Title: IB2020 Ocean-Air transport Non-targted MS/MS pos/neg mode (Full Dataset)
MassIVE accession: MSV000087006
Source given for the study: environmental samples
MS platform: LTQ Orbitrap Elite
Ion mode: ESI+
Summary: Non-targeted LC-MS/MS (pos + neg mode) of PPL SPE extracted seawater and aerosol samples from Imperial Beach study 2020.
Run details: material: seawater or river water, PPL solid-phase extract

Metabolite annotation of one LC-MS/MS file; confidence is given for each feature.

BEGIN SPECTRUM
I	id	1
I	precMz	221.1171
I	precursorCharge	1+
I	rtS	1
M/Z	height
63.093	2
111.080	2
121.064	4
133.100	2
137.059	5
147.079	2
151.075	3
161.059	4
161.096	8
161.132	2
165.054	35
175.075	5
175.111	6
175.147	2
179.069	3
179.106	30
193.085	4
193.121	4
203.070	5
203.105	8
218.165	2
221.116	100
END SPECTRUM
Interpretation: Composition C13H17O3+; not identified further.
Assigned peaks: m/z 221.116 C13H17O3+ precursor; m/z 203.105 C13H15O2+ (loss of H2O); m/z 193.121 C12H17O2+ (loss of CO); m/z 193.085 C11H13O3+ (loss of C2H4); m/z 179.106 C11H15O2+ (loss of C2H2O); m/z 179.069 C10H11O3+ (loss of C3H6); m/z 175.111 C12H15O+ (loss of CH2O2); m/z 175.075 C11H11O2+ (loss of C2H6O); m/z 165.054 C9H9O3+ (loss of C4H8); m/z 161.096 C11H13O+ (loss of C2H4O2); m/z 161.059 C10H9O2+ (loss of C3H8O); m/z 151.075 C9H11O2+ (loss of C4H6O); m/z 137.059 C8H9O2+ (loss of C5H8O); m/z 121.064 C8H9O+; m/z 111.080 C7H11O+

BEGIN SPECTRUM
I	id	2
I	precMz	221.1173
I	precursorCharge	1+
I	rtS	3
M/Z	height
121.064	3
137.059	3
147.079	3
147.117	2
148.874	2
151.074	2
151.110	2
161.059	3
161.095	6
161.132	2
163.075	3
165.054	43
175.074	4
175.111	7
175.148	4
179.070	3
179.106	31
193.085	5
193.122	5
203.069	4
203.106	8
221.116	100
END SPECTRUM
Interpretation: Composition C13H17O3+; not identified further.
Assigned peaks: m/z 221.116 C13H17O3+ precursor; m/z 203.106 C13H15O2+ (loss of H2O); m/z 193.122 C12H17O2+ (loss of CO); m/z 193.085 C11H13O3+ (loss of C2H4); m/z 179.106 C11H15O2+ (loss of C2H2O); m/z 179.070 C10H11O3+ (loss of C3H6); m/z 175.111 C12H15O+ (loss of CH2O2); m/z 175.074 C11H11O2+ (loss of C2H6O); m/z 165.054 C9H9O3+ (loss of C4H8); m/z 163.075 C10H11O2+ (loss of C3H6O); m/z 161.095 C11H13O+ (loss of C2H4O2); m/z 161.059 C10H9O2+ (loss of C3H8O); m/z 151.110 C10H15O+ (loss of C3H2O2); m/z 151.074 C9H11O2+ (loss of C4H6O); m/z 147.117 C11H15+ (loss of C2H2O3); m/z 147.079 C10H11O+ (loss of C3H6O2); m/z 137.059 C8H9O2+ (loss of C5H8O); m/z 121.064 C8H9O+

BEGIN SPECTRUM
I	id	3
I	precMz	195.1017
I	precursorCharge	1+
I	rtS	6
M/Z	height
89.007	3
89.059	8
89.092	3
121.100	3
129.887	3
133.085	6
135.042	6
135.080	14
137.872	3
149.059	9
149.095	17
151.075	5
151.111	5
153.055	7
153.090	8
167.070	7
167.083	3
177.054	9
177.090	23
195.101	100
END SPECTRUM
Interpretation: Ion C11H15O3+, likely [M+H]+ of C11H14O3; structure open.
Assigned peaks: m/z 195.101 C11H15O3+ precursor; m/z 177.090 C11H13O2+ (loss of H2O); m/z 167.070 C9H11O3+ (loss of C2H4); m/z 153.090 C9H13O2+ (loss of C2H2O); m/z 153.055 C8H9O3+ (loss of C3H6); m/z 151.111 C10H15O+ (loss of CO2); m/z 151.075 C9H11O2+ (loss of C2H4O); m/z 149.095 C10H13O+ (loss of CH2O2); m/z 149.059 C9H9O2+ (loss of C2H6O); m/z 135.080 C9H11O+ (loss of C2H4O2); m/z 121.100 C9H13+ (loss of C2H2O3)

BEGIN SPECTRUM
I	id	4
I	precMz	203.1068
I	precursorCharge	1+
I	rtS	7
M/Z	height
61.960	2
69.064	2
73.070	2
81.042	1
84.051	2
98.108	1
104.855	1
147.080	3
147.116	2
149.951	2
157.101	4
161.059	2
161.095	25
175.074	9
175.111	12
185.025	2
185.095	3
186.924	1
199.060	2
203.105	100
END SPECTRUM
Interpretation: Composition C13H15O2+; not identified further.
Assigned peaks: m/z 203.105 C13H15O2+ precursor; m/z 185.095 C13H13O+ (loss of H2O); m/z 175.111 C12H15O+ (loss of CO); m/z 175.074 C11H11O2+ (loss of C2H4); m/z 161.095 C11H13O+ (loss of C2H2O); m/z 161.059 C10H9O2+ (loss of C3H6); m/z 157.101 C12H13+ (loss of CH2O2); m/z 147.116 C11H15+ (loss of C2O2); m/z 147.080 C10H11O+ (loss of C3H4O)

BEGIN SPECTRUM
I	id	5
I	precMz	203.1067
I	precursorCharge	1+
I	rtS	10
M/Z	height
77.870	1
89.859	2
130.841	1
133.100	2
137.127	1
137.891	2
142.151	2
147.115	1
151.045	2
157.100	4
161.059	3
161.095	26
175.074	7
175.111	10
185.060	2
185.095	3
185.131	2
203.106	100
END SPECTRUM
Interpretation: Composition C13H15O2+; not identified further.
Assigned peaks: m/z 203.106 C13H15O2+ precursor; m/z 185.095 C13H13O+ (loss of H2O); m/z 175.111 C12H15O+ (loss of CO); m/z 175.074 C11H11O2+ (loss of C2H4); m/z 161.095 C11H13O+ (loss of C2H2O); m/z 161.059 C10H9O2+ (loss of C3H6); m/z 157.100 C12H13+ (loss of CH2O2); m/z 147.115 C11H15+ (loss of C2O2)

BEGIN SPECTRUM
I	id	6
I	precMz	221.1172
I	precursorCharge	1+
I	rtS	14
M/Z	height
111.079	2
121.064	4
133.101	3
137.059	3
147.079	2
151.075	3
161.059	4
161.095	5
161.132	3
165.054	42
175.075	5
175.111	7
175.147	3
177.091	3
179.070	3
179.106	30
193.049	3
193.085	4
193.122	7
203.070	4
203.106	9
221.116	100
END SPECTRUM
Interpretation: Composition C13H17O3+; not identified further.
Assigned peaks: m/z 221.116 C13H17O3+ precursor; m/z 203.106 C13H15O2+ (loss of H2O); m/z 193.122 C12H17O2+ (loss of CO); m/z 193.085 C11H13O3+ (loss of C2H4); m/z 179.106 C11H15O2+ (loss of C2H2O); m/z 179.070 C10H11O3+ (loss of C3H6); m/z 177.091 C11H13O2+ (loss of C2H4O); m/z 175.111 C12H15O+ (loss of CH2O2); m/z 175.075 C11H11O2+ (loss of C2H6O); m/z 165.054 C9H9O3+ (loss of C4H8); m/z 161.095 C11H13O+ (loss of C2H4O2); m/z 161.059 C10H9O2+ (loss of C3H8O); m/z 151.075 C9H11O2+ (loss of C4H6O); m/z 147.079 C10H11O+ (loss of C3H6O2); m/z 137.059 C8H9O2+ (loss of C5H8O); m/z 121.064 C8H9O+; m/z 111.079 C7H11O+

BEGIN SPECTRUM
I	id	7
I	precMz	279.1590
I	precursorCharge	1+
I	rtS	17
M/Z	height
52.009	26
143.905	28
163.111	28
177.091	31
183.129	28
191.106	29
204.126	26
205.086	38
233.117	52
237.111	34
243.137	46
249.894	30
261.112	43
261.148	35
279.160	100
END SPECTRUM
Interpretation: Composition C16H23O4+; not identified further.
Structure candidates, most likely first: 0.12 Pestaloficiol H, CC(C)=CC=C1C2=C(CC(O)C1O)C(=O)CC(C)(C)O2 as [M+H]+; 0.05 Pestaloficiol B, CC1(C)CC(=O)C2=C(O1)C1(CC1C(C)(C)O)C(O)C(O)C2 as [M+H-H2O]+; 0.83 not listed
Assigned peaks: m/z 279.160 C16H23O4+ precursor; m/z 261.148 C16H21O3+ (loss of H2O); m/z 243.137 C16H19O2+ (loss of 2 H2O); m/z 237.111 C13H17O4+ (loss of C3H6); m/z 233.117 C14H17O3+ (loss of C2H6O); m/z 205.086 C12H13O3+ (loss of C4H10O); m/z 191.106 C12H15O2+ (loss of C4H8O2); m/z 177.091 C11H13O2+; m/z 163.111 C11H15O+

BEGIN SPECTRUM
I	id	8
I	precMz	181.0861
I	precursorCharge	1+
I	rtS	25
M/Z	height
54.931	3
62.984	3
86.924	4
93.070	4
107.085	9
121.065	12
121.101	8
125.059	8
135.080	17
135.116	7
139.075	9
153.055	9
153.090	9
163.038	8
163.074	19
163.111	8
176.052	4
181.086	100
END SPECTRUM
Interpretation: Ion C10H13O3+, likely [M+H]+ of C10H12O3; structure open.
Assigned peaks: m/z 181.086 C10H13O3+ precursor; m/z 163.074 C10H11O2+ (loss of H2O); m/z 153.090 C9H13O2+ (loss of CO); m/z 153.055 C8H9O3+ (loss of C2H4); m/z 139.075 C8H11O2+ (loss of C2H2O); m/z 135.080 C9H11O+ (loss of CH2O2); m/z 125.059 C7H9O2+ (loss of C3H4O); m/z 121.065 C8H9O+ (loss of C2H4O2); m/z 107.085 C8H11+ (loss of C2H2O3); m/z 93.070 C7H9+ (loss of C3H4O3)

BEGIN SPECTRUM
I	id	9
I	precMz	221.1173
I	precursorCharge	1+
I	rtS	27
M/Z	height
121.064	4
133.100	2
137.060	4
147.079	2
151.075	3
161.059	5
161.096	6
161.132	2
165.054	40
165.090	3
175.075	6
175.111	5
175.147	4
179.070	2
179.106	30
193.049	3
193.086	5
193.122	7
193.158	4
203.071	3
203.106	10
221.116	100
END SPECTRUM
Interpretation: Composition C13H17O3+; not identified further.
Assigned peaks: m/z 221.116 C13H17O3+ precursor; m/z 203.106 C13H15O2+ (loss of H2O); m/z 193.122 C12H17O2+ (loss of CO); m/z 193.086 C11H13O3+ (loss of C2H4); m/z 179.106 C11H15O2+ (loss of C2H2O); m/z 179.070 C10H11O3+ (loss of C3H6); m/z 175.111 C12H15O+ (loss of CH2O2); m/z 175.075 C11H11O2+ (loss of C2H6O); m/z 165.090 C10H13O2+ (loss of C3H4O); m/z 165.054 C9H9O3+ (loss of C4H8); m/z 161.096 C11H13O+ (loss of C2H4O2); m/z 161.059 C10H9O2+ (loss of C3H8O); m/z 151.075 C9H11O2+ (loss of C4H6O); m/z 147.079 C10H11O+ (loss of C3H6O2); m/z 137.060 C8H9O2+ (loss of C5H8O); m/z 121.064 C8H9O+

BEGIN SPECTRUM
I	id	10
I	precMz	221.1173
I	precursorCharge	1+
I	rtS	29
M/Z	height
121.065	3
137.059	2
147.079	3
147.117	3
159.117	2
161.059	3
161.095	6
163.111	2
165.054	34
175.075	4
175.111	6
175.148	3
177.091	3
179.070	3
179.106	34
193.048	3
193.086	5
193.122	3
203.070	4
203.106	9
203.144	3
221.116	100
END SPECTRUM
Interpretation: Composition C13H17O3+; not identified further.
Assigned peaks: m/z 221.116 C13H17O3+ precursor; m/z 203.106 C13H15O2+ (loss of H2O); m/z 193.122 C12H17O2+ (loss of CO); m/z 193.086 C11H13O3+ (loss of C2H4); m/z 179.106 C11H15O2+ (loss of C2H2O); m/z 179.070 C10H11O3+ (loss of C3H6); m/z 177.091 C11H13O2+ (loss of C2H4O); m/z 175.111 C12H15O+ (loss of CH2O2); m/z 175.075 C11H11O2+ (loss of C2H6O); m/z 165.054 C9H9O3+ (loss of C4H8); m/z 163.111 C11H15O+ (loss of C2H2O2); m/z 161.095 C11H13O+ (loss of C2H4O2); m/z 161.059 C10H9O2+ (loss of C3H8O); m/z 159.117 C12H15+ (loss of CH2O3); m/z 147.117 C11H15+ (loss of C2H2O3); m/z 147.079 C10H11O+ (loss of C3H6O2); m/z 137.059 C8H9O2+ (loss of C5H8O); m/z 121.065 C8H9O+

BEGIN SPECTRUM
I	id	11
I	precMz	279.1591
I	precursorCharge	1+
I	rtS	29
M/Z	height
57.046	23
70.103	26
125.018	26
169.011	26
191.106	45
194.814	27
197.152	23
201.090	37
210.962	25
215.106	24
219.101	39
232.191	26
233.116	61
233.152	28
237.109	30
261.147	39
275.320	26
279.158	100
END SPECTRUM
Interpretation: Composition C16H23O4+; not identified further.
Assigned peaks: m/z 279.158 C16H23O4+ precursor; m/z 261.147 C16H21O3+ (loss of H2O); m/z 233.152 C15H21O2+ (loss of CH2O2); m/z 233.116 C14H17O3+ (loss of C2H6O); m/z 219.101 C13H15O3+ (loss of C3H8O); m/z 215.106 C14H15O2+ (loss of C2H8O2); m/z 201.090 C13H13O2+ (loss of C3H10O2); m/z 191.106 C12H15O2+ (loss of C4H8O2)

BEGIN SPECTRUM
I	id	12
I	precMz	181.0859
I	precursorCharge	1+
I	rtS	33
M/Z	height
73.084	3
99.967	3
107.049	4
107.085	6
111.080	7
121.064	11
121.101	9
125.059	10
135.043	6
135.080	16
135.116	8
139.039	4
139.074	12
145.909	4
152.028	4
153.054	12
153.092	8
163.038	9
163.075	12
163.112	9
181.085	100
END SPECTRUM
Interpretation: Ion C10H13O3+, likely [M+H]+ of C10H12O3; structure open.
Assigned peaks: m/z 181.085 C10H13O3+ precursor; m/z 163.075 C10H11O2+ (loss of H2O); m/z 153.054 C8H9O3+ (loss of C2H4); m/z 139.074 C8H11O2+ (loss of C2H2O); m/z 139.039 C7H7O3+ (loss of C3H6); m/z 135.080 C9H11O+ (loss of CH2O2); m/z 135.043 C8H7O2+ (loss of C2H6O); m/z 125.059 C7H9O2+ (loss of C3H4O); m/z 121.064 C8H9O+ (loss of C2H4O2); m/z 111.080 C7H11O+ (loss of C3H2O2); m/z 107.085 C8H11+ (loss of C2H2O3); m/z 107.049 C7H7O+ (loss of C3H6O2)

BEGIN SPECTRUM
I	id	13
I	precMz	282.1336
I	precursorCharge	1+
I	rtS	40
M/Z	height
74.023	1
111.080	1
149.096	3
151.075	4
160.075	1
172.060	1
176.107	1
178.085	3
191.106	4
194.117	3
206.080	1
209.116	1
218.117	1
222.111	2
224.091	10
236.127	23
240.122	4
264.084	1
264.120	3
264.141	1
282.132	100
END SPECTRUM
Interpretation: Ion C14H20NO5+, likely [M+H]+ of C14H19NO5; structure open. Class: Carboxylic acids and derivatives.
Structure candidates for C14H19NO5 [M+H]+, most likely first: 0.22 CC(=O)C=CC=C(C)C1CNC(C(=O)O)C1CC(=O)O (in silico); 0.78 not listed
Assigned peaks: m/z 282.132 C14H20NO5+ precursor; m/z 240.122 C12H18NO4+ (loss of C2H2O); m/z 236.127 C13H18NO3+ (loss of CH2O2); m/z 224.091 C11H14NO4+ (loss of C3H6O); m/z 222.111 C12H16NO3+ (loss of C2H4O2); m/z 218.117 C13H16NO2+ (loss of CH2O2 + H2O); m/z 209.116 C12H17O3+ (loss of C2H3NO2); m/z 194.117 C11H16NO2+ (loss of C3H4O3); m/z 191.106 C12H15O2+ (loss of C2H5NO3); m/z 178.085 C10H12NO2+; m/z 151.075 C9H11O2+; m/z 149.096 C10H13O+; m/z 74.023 C2H4NO2+

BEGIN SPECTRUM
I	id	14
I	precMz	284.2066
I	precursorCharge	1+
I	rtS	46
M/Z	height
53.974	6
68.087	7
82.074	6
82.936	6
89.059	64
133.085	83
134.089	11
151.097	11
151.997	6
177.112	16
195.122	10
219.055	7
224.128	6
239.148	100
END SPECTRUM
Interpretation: Ion C12H30NO6+, likely [M+NH4]+ of C12H26O6; structure open.
Structure candidates for C12H26O6 [M+NH4]+, most likely first: 0.51 3,6,9,12,15-Pentaoxaheptadecan-1-ol, CCOCCOCCOCCOCCOCCO; 0.49 not listed
Assigned peaks: m/z 239.148 C10H23O6+ (loss of C2H7N); m/z 195.122 C8H19O5+ (loss of C4H11NO); m/z 151.097 C6H15O4+; m/z 89.059 C4H9O2+

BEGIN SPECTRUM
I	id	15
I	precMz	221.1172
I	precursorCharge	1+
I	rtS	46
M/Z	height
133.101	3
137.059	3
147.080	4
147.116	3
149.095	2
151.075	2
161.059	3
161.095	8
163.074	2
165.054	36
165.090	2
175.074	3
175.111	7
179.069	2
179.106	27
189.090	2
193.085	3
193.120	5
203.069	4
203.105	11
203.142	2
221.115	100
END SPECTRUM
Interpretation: Composition C13H17O3+; not identified further.
Assigned peaks: m/z 221.115 C13H17O3+ precursor; m/z 203.105 C13H15O2+ (loss of H2O); m/z 193.085 C11H13O3+ (loss of C2H4); m/z 189.090 C12H13O2+ (loss of CH4O); m/z 179.106 C11H15O2+ (loss of C2H2O); m/z 179.069 C10H11O3+ (loss of C3H6); m/z 175.111 C12H15O+ (loss of CH2O2); m/z 175.074 C11H11O2+ (loss of C2H6O); m/z 165.090 C10H13O2+ (loss of C3H4O); m/z 165.054 C9H9O3+ (loss of C4H8); m/z 163.074 C10H11O2+ (loss of C3H6O); m/z 161.095 C11H13O+ (loss of C2H4O2); m/z 161.059 C10H9O2+ (loss of C3H8O); m/z 151.075 C9H11O2+ (loss of C4H6O); m/z 149.095 C10H13O+ (loss of C3H4O2); m/z 147.116 C11H15+ (loss of C2H2O3); m/z 147.080 C10H11O+ (loss of C3H6O2); m/z 137.059 C8H9O2+ (loss of C5H8O)

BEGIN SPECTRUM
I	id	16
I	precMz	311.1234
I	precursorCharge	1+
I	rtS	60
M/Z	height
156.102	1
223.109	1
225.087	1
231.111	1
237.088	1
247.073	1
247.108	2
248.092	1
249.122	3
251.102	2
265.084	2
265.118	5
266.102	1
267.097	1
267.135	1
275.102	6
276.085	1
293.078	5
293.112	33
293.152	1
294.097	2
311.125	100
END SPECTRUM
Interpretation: Unknown.

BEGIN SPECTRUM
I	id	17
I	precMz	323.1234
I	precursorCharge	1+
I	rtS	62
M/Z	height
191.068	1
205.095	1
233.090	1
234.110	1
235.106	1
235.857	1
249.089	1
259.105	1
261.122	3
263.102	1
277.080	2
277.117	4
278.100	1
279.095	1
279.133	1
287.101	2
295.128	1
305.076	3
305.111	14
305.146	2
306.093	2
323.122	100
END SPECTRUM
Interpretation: Composition C15H19N2O6+; not identified further.
Assigned peaks: m/z 323.122 C15H19N2O6+ precursor; m/z 305.111 C15H17N2O5+ (loss of H2O); m/z 295.128 C14H19N2O5+ (loss of CO); m/z 287.101 C15H15N2O4+ (loss of 2 H2O); m/z 279.133 C14H19N2O4+ (loss of CO2); m/z 277.117 C14H17N2O4+ (loss of CH2O2); m/z 277.080 C13H13N2O5+ (loss of C2H6O); m/z 263.102 C13H15N2O4+ (loss of C2H4O2); m/z 261.122 C14H17N2O3+ (loss of CH2O3); m/z 235.106 C12H15N2O3+ (loss of C3H4O3)

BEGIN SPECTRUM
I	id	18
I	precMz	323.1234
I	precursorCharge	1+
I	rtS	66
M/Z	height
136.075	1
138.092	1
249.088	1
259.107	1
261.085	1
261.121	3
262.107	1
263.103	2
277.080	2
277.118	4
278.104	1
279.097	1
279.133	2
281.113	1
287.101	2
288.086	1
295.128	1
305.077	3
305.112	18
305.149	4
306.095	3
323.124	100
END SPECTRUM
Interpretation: Composition C15H19N2O6+; not identified further.
Assigned peaks: m/z 323.124 C15H19N2O6+ precursor; m/z 305.112 C15H17N2O5+ (loss of H2O); m/z 295.128 C14H19N2O5+ (loss of CO); m/z 288.086 C15H14NO5+ (loss of H2O + NH3); m/z 287.101 C15H15N2O4+ (loss of 2 H2O); m/z 281.113 C13H17N2O5+ (loss of C2H2O); m/z 279.133 C14H19N2O4+ (loss of CO2); m/z 279.097 C13H15N2O5+ (loss of C2H4O); m/z 277.118 C14H17N2O4+ (loss of CH2O2); m/z 277.080 C13H13N2O5+ (loss of C2H6O); m/z 262.107 C14H16NO4+ (loss of CH3NO2); m/z 261.085 C13H13N2O4+ (loss of C2H6O2); m/z 259.107 C14H15N2O3+ (loss of CH2O2 + H2O); m/z 138.092 C8H12NO+; m/z 136.075 C8H10NO+

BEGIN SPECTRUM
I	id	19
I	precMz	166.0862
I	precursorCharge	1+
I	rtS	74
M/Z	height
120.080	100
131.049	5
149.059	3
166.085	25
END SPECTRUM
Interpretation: Composition C9H12NO2+; not identified further. Class: Carboxylic acids and derivatives.
Assigned peaks: m/z 166.085 C9H12NO2+ precursor; m/z 131.049 C9H7O+ (loss of H2O + NH3); m/z 120.080 C8H10N+ (loss of CH2O2)

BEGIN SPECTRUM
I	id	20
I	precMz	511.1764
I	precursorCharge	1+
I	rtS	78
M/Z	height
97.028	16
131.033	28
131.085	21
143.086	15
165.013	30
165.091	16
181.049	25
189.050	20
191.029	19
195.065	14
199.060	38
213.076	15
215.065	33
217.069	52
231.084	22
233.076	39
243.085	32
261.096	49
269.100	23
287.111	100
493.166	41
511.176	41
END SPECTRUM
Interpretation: Precursor ion composition C19H22F3N10O4+; no structure assigned.
Assigned peaks: m/z 511.176 C19H22F3N10O4+ precursor; m/z 493.166 C19H20F3N10O3+ (loss of H2O); m/z 181.049 C9H9O4+; m/z 131.033 C5H7O4+; m/z 97.028 C5H5O2+

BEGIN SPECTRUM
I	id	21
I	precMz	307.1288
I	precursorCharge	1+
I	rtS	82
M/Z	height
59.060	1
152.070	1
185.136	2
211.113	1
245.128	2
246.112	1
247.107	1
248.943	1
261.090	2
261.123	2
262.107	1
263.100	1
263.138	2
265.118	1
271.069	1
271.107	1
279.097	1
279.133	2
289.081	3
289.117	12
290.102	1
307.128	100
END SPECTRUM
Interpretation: Composition C15H19N2O5+; not identified further.
Assigned peaks: m/z 307.128 C15H19N2O5+ precursor; m/z 290.102 C15H16NO5+ (loss of NH3); m/z 289.117 C15H17N2O4+ (loss of H2O); m/z 279.133 C14H19N2O4+ (loss of CO); m/z 279.097 C13H15N2O5+ (loss of C2H4); m/z 271.107 C15H15N2O3+ (loss of 2 H2O); m/z 263.138 C14H19N2O3+ (loss of CO2); m/z 262.107 C14H16NO4+ (loss of CH3NO); m/z 261.123 C14H17N2O3+ (loss of CH2O2); m/z 247.107 C13H15N2O3+ (loss of C2H4O2); m/z 246.112 C14H16NO3+ (loss of CH3NO2); m/z 245.128 C14H17N2O2+ (loss of CH2O3); m/z 152.070 C8H10NO2+; m/z 59.060 C2H7N2+

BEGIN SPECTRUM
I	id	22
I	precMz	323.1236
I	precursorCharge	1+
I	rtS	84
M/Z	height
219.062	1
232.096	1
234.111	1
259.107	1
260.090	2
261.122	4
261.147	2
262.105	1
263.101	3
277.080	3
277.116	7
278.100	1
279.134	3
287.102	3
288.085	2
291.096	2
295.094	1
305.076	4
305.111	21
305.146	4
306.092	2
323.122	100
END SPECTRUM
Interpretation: Composition C15H19N2O6+; not identified further.
Assigned peaks: m/z 323.122 C15H19N2O6+ precursor; m/z 305.111 C15H17N2O5+ (loss of H2O); m/z 291.096 C14H15N2O5+ (loss of CH4O); m/z 288.085 C15H14NO5+ (loss of H2O + NH3); m/z 287.102 C15H15N2O4+ (loss of 2 H2O); m/z 278.100 C14H16NO5+ (loss of CH3NO); m/z 277.116 C14H17N2O4+ (loss of CH2O2); m/z 263.101 C13H15N2O4+ (loss of C2H4O2); m/z 261.122 C14H17N2O3+ (loss of CH2O3); m/z 260.090 C14H14NO4+ (loss of CH5NO2); m/z 259.107 C14H15N2O3+ (loss of CH2O2 + H2O); m/z 234.111 C13H16NO3+ (loss of C2H3NO3); m/z 232.096 C13H14NO3+ (loss of C2H5NO3)

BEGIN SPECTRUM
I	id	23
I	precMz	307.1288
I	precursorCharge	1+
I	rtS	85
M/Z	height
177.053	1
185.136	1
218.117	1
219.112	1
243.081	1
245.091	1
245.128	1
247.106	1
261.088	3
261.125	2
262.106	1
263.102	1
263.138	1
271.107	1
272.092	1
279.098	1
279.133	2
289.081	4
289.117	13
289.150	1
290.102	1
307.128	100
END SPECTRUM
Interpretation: Composition C15H19N2O5+; not identified further.
Assigned peaks: m/z 307.128 C15H19N2O5+ precursor; m/z 290.102 C15H16NO5+ (loss of NH3); m/z 289.117 C15H17N2O4+ (loss of H2O); m/z 279.133 C14H19N2O4+ (loss of CO); m/z 271.107 C15H15N2O3+ (loss of 2 H2O); m/z 263.138 C14H19N2O3+ (loss of CO2); m/z 263.102 C13H15N2O4+ (loss of C2H4O); m/z 262.106 C14H16NO4+ (loss of CH3NO); m/z 247.106 C13H15N2O3+ (loss of C2H4O2); m/z 245.128 C14H17N2O2+ (loss of CH2O3); m/z 245.091 C13H13N2O3+ (loss of C2H6O2); m/z 219.112 C12H15N2O2+ (loss of C3H4O3); m/z 218.117 C13H16NO2+ (loss of C2H3NO3); m/z 177.053 C10H9O3+

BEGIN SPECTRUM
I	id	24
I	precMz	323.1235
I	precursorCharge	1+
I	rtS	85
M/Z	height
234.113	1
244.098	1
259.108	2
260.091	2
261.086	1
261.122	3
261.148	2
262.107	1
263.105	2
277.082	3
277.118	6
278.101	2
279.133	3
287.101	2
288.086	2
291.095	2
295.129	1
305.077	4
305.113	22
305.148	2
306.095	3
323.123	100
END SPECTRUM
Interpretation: Composition C15H19N2O6+; not identified further.
Assigned peaks: m/z 323.123 C15H19N2O6+ precursor; m/z 306.095 C15H16NO6+ (loss of NH3); m/z 305.113 C15H17N2O5+ (loss of H2O); m/z 288.086 C15H14NO5+ (loss of H2O + NH3); m/z 287.101 C15H15N2O4+ (loss of 2 H2O); m/z 279.133 C14H19N2O4+ (loss of CO2); m/z 278.101 C14H16NO5+ (loss of CH3NO); m/z 277.118 C14H17N2O4+ (loss of CH2O2); m/z 277.082 C13H13N2O5+ (loss of C2H6O); m/z 262.107 C14H16NO4+ (loss of CH3NO2); m/z 261.122 C14H17N2O3+ (loss of CH2O3); m/z 261.086 C13H13N2O4+ (loss of C2H6O2); m/z 260.091 C14H14NO4+ (loss of CH5NO2); m/z 234.113 C13H16NO3+ (loss of C2H3NO3)

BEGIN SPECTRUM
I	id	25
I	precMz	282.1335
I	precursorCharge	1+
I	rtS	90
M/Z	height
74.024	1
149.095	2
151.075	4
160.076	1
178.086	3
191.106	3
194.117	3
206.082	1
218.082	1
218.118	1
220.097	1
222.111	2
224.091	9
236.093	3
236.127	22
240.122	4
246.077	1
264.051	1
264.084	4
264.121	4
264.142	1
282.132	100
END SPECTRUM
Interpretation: Ion C14H20NO5+, likely [M+H]+ of C14H19NO5; structure open.
Assigned peaks: m/z 282.132 C14H20NO5+ precursor; m/z 240.122 C12H18NO4+ (loss of C2H2O); m/z 236.127 C13H18NO3+ (loss of CH2O2); m/z 224.091 C11H14NO4+ (loss of C3H6O); m/z 222.111 C12H16NO3+ (loss of C2H4O2); m/z 220.097 C12H14NO3+ (loss of C2H6O2); m/z 194.117 C11H16NO2+ (loss of C3H4O3); m/z 191.106 C12H15O2+ (loss of C2H5NO3); m/z 178.086 C10H12NO2+; m/z 160.076 C10H10NO+; m/z 151.075 C9H11O2+; m/z 149.095 C10H13O+; m/z 74.024 C2H4NO2+
